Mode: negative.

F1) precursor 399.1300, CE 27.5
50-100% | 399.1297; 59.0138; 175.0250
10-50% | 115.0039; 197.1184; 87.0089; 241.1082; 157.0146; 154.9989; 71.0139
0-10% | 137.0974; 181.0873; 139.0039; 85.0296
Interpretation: Ion C18H23O10-, likely [M-H]- of C18H24O10; structure open. Estimated probability 0.98.
Annotated peaks: 59.0138 C2H3O2- | 71.0139 C3H3O2- | 85.0296 C4H5O2- | 87.0089 C3H3O3- | 115.0039 C4H3O4- | 137.0974 C9H13O- | 157.0146 C6H5O5- | 175.0250 C6H7O6- | 181.0873 C10H13O3- | 197.1184 C11H17O3- | 241.1082 C12H17O5- | 399.1297 C18H23O10- (precursor)

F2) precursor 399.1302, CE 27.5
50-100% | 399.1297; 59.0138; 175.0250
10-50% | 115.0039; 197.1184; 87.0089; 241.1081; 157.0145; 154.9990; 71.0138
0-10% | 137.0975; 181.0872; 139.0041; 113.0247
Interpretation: Composition C18H23O10-; not identified further. Estimated probability 0.98.
Annotated peaks: 59.0138 C2H3O2- | 71.0138 C3H3O2- | 87.0089 C3H3O3- | 113.0247 C5H5O3- | 115.0039 C4H3O4- | 137.0975 C9H13O- | 157.0145 C6H5O5- | 175.0250 C6H7O6- | 181.0872 C10H13O3- | 197.1184 C11H17O3- | 241.1081 C12H17O5- | 399.1297 C18H23O10- (precursor)

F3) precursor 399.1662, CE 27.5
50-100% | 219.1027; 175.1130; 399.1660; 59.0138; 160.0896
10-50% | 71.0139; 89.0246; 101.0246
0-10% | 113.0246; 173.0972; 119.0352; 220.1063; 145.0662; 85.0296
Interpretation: C19H28O9, [M-H]-: Hexose + or an isomer (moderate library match). CC1=CC(=O)CC(C)(C)C1(O)C=CC(=O)COC1OC(CO)C(O)C(O)C1O. Class: Lipids and lipid-like molecules > Fatty Acyls. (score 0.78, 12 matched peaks).
Annotated peaks: 59.0138 C2H3O2- | 71.0139 C3H3O2- | 85.0296 C4H5O2- | 89.0246 C3H5O3- | 101.0246 C4H5O3- | 113.0246 C5H5O3- | 119.0352 C4H7O4- | 160.0896 C11H12O-• | 173.0972 C12H13O- | 175.1130 C12H15O- | 219.1027 C13H15O3- | 399.1660 C19H27O9- (precursor)

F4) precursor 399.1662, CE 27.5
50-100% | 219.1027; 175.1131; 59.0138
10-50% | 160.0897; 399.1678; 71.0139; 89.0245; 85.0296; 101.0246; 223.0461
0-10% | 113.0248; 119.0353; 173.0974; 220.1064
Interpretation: C19H28O9, [M-H]-: Hexose + or an isomer (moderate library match). CC1=CC(=O)CC(C)(C)C1(O)C=CC(=O)COC1OC(CO)C(O)C(O)C1O. Belongs to Fatty Acyls. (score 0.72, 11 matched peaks).
Annotated peaks: 59.0138 C2H3O2- | 71.0139 C3H3O2- | 85.0296 C4H5O2- | 89.0245 C3H5O3- | 101.0246 C4H5O3- | 113.0248 C5H5O3- | 119.0353 C4H7O4- | 160.0897 C11H12O-• | 173.0974 C12H13O- | 175.1131 C12H15O- | 219.1027 C13H15O3- | 399.1678 C19H27O9- (precursor)

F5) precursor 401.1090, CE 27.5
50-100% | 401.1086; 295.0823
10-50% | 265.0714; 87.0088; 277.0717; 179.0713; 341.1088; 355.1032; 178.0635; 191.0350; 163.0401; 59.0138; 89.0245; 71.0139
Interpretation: Composition C17H21O11-; not identified further. Estimated probability 0.98.
Annotated peaks: 59.0138 C2H3O2- | 71.0139 C3H3O2- | 87.0088 C3H3O3- | 89.0245 C3H5O3- | 163.0401 C9H7O3- | 178.0635 C10H10O3-• | 179.0713 C10H11O3- | 191.0350 C10H7O4- | 265.0714 C13H13O6- | 277.0717 C14H13O6- | 295.0823 C14H15O7- | 355.1032 C16H19O9- | 401.1086 C17H21O11- (precursor)

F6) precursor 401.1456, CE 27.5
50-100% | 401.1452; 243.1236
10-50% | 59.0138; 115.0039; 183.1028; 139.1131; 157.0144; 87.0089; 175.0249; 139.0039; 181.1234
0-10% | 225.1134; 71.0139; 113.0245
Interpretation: Ion C18H25O10-, likely [M-H]- of C18H26O10; structure open. Estimated probability 0.95.
Annotated peaks: 59.0138 C2H3O2- | 71.0139 C3H3O2- | 87.0089 C3H3O3- | 113.0245 C5H5O3- | 115.0039 C4H3O4- | 139.1131 C9H15O- | 157.0144 C6H5O5- | 175.0249 C6H7O6- | 181.1234 C11H17O2- | 183.1028 C10H15O3- | 225.1134 C12H17O4- | 243.1236 C12H19O5- | 401.1452 C18H25O10- (precursor)

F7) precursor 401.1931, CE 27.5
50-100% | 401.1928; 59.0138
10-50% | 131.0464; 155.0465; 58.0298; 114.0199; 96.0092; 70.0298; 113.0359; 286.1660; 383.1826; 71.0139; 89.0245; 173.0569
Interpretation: Ion C18H29N2O8-, likely [M-H]- of C18H30N2O8; structure open. Estimated probability 0.99.
Annotated peaks: 58.0298 C2H4NO- | 59.0138 C2H3O2- | 70.0298 C3H4NO- | 71.0139 C3H3O2- | 89.0245 C3H5O3- | 96.0092 C4H2NO2- | 113.0359 C4H5N2O2- | 114.0199 C4H4NO3- | 131.0464 C4H7N2O3- | 155.0465 C6H7N2O3- | 173.0569 C6H9N2O4- | 286.1660 C14H24NO5- | 383.1826 C18H27N2O7- | 401.1928 C18H29N2O8- (precursor)

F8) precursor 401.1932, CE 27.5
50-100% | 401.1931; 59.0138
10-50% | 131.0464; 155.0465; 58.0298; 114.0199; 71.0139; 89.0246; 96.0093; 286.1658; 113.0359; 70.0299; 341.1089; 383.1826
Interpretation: Ion C18H29N2O8-, likely [M-H]- of C18H30N2O8; structure open. Estimated probability 0.99.
Annotated peaks: 58.0298 C2H4NO- | 59.0138 C2H3O2- | 70.0299 C3H4NO- | 71.0139 C3H3O2- | 89.0246 C3H5O3- | 96.0093 C4H2NO2- | 113.0359 C4H5N2O2- | 114.0199 C4H4NO3- | 131.0464 C4H7N2O3- | 155.0465 C6H7N2O3- | 286.1658 C14H24NO5- | 383.1826 C18H27N2O7- | 401.1931 C18H29N2O8- (precursor)

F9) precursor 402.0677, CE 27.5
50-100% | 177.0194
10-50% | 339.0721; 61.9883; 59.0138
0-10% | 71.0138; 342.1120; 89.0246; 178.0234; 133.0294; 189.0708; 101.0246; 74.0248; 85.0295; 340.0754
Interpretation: Tentative composition C15H16NO12-. Estimated probability 0.57.
Annotated peaks: 59.0138 C2H3O2- | 71.0138 C3H3O2- | 89.0246 C3H5O3- | 101.0246 C4H5O3- | 133.0294 C8H5O2- | 177.0194 C9H5O4-

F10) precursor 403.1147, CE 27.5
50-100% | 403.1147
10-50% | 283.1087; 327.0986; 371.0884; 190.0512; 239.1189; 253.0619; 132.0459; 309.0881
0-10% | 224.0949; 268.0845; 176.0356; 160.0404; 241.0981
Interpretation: Ion C19H19N2O8-, likely [M-H]- of C19H20N2O8; structure open. Estimated probability 0.92.
Annotated peaks: 132.0459 C8H6NO- | 160.0404 C9H6NO2- | 176.0356 C9H6NO3- | 190.0512 C10H8NO3- | 224.0949 C14H12N2O-• | 239.1189 C15H15N2O- | 241.0981 C14H13N2O2- | 253.0619 C14H9N2O3- | 268.0845 C15H12N2O3-• | 283.1087 C16H15N2O3- | 309.0881 C17H13N2O4- | 327.0986 C17H15N2O5- | 371.0884 C18H15N2O7- | 403.1147 C19H19N2O8- (precursor)

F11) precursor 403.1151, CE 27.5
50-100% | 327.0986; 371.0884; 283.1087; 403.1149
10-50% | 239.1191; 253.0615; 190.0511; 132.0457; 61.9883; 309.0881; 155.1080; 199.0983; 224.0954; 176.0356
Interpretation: Composition C19H19N2O8-; not identified further. Estimated probability 0.93.
Annotated peaks: 132.0457 C8H6NO- | 176.0356 C9H6NO3- | 190.0511 C10H8NO3- | 224.0954 C14H12N2O-• | 239.1191 C15H15N2O- | 253.0615 C14H9N2O3- | 283.1087 C16H15N2O3- | 309.0881 C17H13N2O4- | 327.0986 C17H15N2O5- | 371.0884 C18H15N2O7- | 403.1149 C19H19N2O8- (precursor)

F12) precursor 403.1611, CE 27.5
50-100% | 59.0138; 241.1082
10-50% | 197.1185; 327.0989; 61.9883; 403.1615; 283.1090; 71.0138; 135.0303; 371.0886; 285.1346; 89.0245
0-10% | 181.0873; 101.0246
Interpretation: Composition C18H27O10-; not identified further. Estimated probability 1.00.
Annotated peaks: 59.0138 C2H3O2- | 71.0138 C3H3O2- | 89.0245 C3H5O3- | 101.0246 C4H5O3- | 135.0303 C4H7O5- | 181.0873 C10H13O3- | 197.1185 C11H17O3- | 241.1082 C12H17O5- | 285.1346 C14H21O6- | 403.1615 C18H27O10- (precursor)

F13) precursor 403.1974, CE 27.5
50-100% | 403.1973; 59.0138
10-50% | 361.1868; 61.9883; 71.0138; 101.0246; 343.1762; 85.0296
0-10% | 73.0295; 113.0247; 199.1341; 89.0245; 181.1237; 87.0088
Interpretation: Composition C19H31O9-; not identified further. Estimated probability 1.00.
Annotated peaks: 59.0138 C2H3O2- | 71.0138 C3H3O2- | 73.0295 C3H5O2- | 85.0296 C4H5O2- | 87.0088 C3H3O3- | 89.0245 C3H5O3- | 101.0246 C4H5O3- | 113.0247 C5H5O3- | 181.1237 C11H17O2- | 199.1341 C11H19O3- | 343.1762 C17H27O7- | 361.1868 C17H29O8- | 403.1973 C19H31O9- (precursor)

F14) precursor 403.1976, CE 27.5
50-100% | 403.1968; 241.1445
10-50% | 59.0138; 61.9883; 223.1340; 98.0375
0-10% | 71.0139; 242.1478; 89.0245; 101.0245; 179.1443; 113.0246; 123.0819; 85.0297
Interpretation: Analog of [(2S,3R,4S,5S,6R)-3,4,5-trihydroxy-6-(hydroxymethyl)oxan-2-yl] (2E,6E)-8-hydroxy-2,6-dimethylocta-2,6-dienoate (CC(=CCO)CCC=C(C)C(=O)OC1OC(CO)C(O)C(O)C1O); mass difference +58.0419, +C3H6O. So [M-H]- of C19H32O9. The link is tentative. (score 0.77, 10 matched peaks).
Annotated peaks: 59.0138 C2H3O2- | 71.0139 C3H3O2- | 85.0297 C4H5O2- | 179.1443 C12H19O- | 223.1340 C13H19O3- | 241.1445 C13H21O4- | 403.1968 C19H31O9- (precursor)

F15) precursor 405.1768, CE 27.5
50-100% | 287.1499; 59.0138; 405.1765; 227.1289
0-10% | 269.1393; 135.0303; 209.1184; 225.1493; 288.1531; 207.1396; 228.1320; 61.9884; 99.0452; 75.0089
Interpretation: Composition C18H29O10-; not identified further. Estimated probability 0.98.
Annotated peaks: 59.0138 C2H3O2- | 135.0303 C4H7O5- | 209.1184 C12H17O3- | 225.1493 C13H21O3- | 227.1289 C12H19O4- | 269.1393 C14H21O5- | 287.1499 C14H23O6- | 405.1765 C18H29O10- (precursor)

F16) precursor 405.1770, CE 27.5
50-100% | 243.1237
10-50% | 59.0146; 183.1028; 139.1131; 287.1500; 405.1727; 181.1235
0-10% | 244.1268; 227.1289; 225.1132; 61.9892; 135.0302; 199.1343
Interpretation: Ion C18H29O10-, likely [M-H]- of C18H30O10; structure open. Estimated probability 0.96.
Annotated peaks: 59.0146 C2H3O2- | 139.1131 C9H15O- | 181.1235 C11H17O2- | 183.1028 C10H15O3- | 225.1132 C12H17O4- | 227.1289 C12H19O4- | 243.1237 C12H19O5- | 287.1500 C14H23O6- | 405.1727 C18H29O10- (precursor)

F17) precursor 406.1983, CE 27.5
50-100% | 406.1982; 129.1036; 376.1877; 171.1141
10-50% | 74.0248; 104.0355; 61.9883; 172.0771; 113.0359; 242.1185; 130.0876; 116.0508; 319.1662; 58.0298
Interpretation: Composition C20H28N3O6-; not identified further. Class: Polypeptides. Estimated probability 1.00.
Annotated peaks: 58.0298 C2H4NO- | 74.0248 C2H4NO2- | 104.0355 C3H6NO3- | 113.0359 C4H5N2O2- | 116.0508 C8H6N- | 129.1036 C6H13N2O- | 130.0876 C6H12NO2- | 171.1141 C8H15N2O2- | 172.0771 C11H10NO- | 242.1185 C15H16NO2- | 319.1662 C17H23N2O4- | 376.1877 C19H26N3O5- | 406.1982 C20H28N3O6- (precursor)

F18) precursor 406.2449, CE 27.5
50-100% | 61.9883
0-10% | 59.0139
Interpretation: Precursor ion composition C19H36NO8-; no structure assigned.
Annotated peaks: 59.0139 C2H3O2-

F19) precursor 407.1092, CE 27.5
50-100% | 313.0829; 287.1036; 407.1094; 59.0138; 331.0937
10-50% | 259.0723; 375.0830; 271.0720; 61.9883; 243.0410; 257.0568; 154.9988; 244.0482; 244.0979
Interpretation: Composition C18H19N2O9-; not identified further. Estimated probability 0.93.
Annotated peaks: 59.0138 C2H3O2- | 243.0410 C12H7N2O4- | 244.0482 C12H8N2O4-• | 244.0979 C14H14NO3- | 257.0568 C13H9N2O4- | 259.0723 C13H11N2O4- | 271.0720 C14H11N2O4- | 287.1036 C15H15N2O4- | 313.0829 C16H13N2O5- | 331.0937 C16H15N2O6- | 375.0830 C17H15N2O8- | 407.1094 C18H19N2O9- (precursor)

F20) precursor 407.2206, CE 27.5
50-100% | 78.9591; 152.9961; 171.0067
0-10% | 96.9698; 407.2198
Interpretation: [M-H]- of LPA 16:1, C19H37O7P. Estimated probability 0.97.
Annotated peaks: 78.9591 O3P- | 96.9698 H2O4P- | 152.9961 C3H6O5P- | 171.0067 C3H8O6P- | 407.2198 C19H36O7P- (precursor)

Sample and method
Organism listed for the study: Carica papaya
Instrument: Q Exactive
Dataset: Reference metabolome of Carica papaya, several tissues, redundant spectra removed
